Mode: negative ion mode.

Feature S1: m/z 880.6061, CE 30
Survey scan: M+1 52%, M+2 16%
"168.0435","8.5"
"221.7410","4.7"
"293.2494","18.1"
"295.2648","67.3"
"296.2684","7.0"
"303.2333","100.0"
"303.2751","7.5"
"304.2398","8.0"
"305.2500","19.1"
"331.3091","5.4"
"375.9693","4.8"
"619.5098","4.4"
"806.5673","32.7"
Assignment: Head-group and chain ions give phosphatidylcholine: PC 19:1_20:4, C47H84NO8P, [M+CH3COO]-. Retention time: 11.5 min.
Peak assignments: 619.5098: C42H67O3-; 303.2333: C20H31O2-; 295.2648: C19H35O2-; 293.2494: C19H33O2-; 168.0435: C4H11NO4P-

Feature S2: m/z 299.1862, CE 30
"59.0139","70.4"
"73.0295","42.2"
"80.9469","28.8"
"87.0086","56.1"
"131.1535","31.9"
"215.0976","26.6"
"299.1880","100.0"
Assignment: The ion is C16H27O5-. Confidence 0.98. Retention time: 11.5 min.
Peak assignments: 299.1880: C16H27O5- (precursor); 87.0086: C3H3O3-; 73.0295: C3H5O2-; 59.0139: C2H3O2-

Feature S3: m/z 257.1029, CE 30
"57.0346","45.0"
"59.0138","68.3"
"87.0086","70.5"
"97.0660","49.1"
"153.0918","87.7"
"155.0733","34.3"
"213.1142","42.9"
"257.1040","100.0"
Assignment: The ion is C12H17O6-. Confidence 0.99. Retention time: 11.5 min.
Peak assignments: 257.1040: C12H17O6- (precursor); 213.1142: C11H17O4-; 153.0918: C9H13O2-; 97.0660: C6H9O-; 87.0086: C3H3O3-; 59.0138: C2H3O2-; 57.0346: C3H5O-

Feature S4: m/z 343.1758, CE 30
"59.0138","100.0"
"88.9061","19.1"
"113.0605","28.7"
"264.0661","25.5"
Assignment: The ion is C17H27O7-. Confidence 0.96. Retention time: 11.5 min.
Peak assignments: 113.0605: C6H9O2-; 59.0138: C2H3O2-

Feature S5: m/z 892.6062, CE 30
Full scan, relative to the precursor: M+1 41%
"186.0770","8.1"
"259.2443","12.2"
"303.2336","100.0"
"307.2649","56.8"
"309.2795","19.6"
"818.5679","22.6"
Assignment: phosphatidylcholine; PC 20:2_20:4; C48H84NO8P; [M+CH3COO]-. Retention time: 11.5 min.
Peak assignments: 309.2795: C20H37O2-; 307.2649: C20H35O2-; 303.2336: C20H31O2-; 186.0770: C8H12NO4-

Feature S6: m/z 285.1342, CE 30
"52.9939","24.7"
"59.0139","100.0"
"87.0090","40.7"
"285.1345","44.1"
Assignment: The ion is C14H21O6-. Confidence 0.91. Retention time: 11.5 min.
Peak assignments: 285.1345: C14H21O6- (precursor); 87.0090: C3H3O3-; 59.0139: C2H3O2-

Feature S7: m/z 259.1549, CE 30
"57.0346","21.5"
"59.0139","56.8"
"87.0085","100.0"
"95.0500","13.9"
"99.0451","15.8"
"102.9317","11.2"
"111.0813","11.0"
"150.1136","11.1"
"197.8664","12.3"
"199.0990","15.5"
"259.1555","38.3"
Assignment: The ion is C13H23O5-. Confidence 1.00. Retention time: 11.5 min.
Peak assignments: 259.1555: C13H23O5- (precursor); 111.0813: C7H11O-; 99.0451: C5H7O2-; 95.0500: C6H7O-; 87.0085: C3H3O3-; 59.0139: C2H3O2-; 57.0346: C3H5O-

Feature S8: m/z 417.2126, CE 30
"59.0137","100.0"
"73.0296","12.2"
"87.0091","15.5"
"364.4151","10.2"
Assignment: The ion is C20H33O9-. Confidence 0.96. Retention time: 11.5 min.
Peak assignments: 87.0091: C3H3O3-; 73.0296: C3H5O2-; 59.0137: C2H3O2-

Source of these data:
Source: Caenorhabditis elegans
Acquired on: Thermo Orbitrap ID-X Tribrid
Method: negative mode lipidomics, C18
Time: day 1 adult
Material: whole worms (day 1 adults)
Genotype: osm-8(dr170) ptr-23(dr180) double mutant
Medium: NGM plates with OP50, 51 mM NaCl
This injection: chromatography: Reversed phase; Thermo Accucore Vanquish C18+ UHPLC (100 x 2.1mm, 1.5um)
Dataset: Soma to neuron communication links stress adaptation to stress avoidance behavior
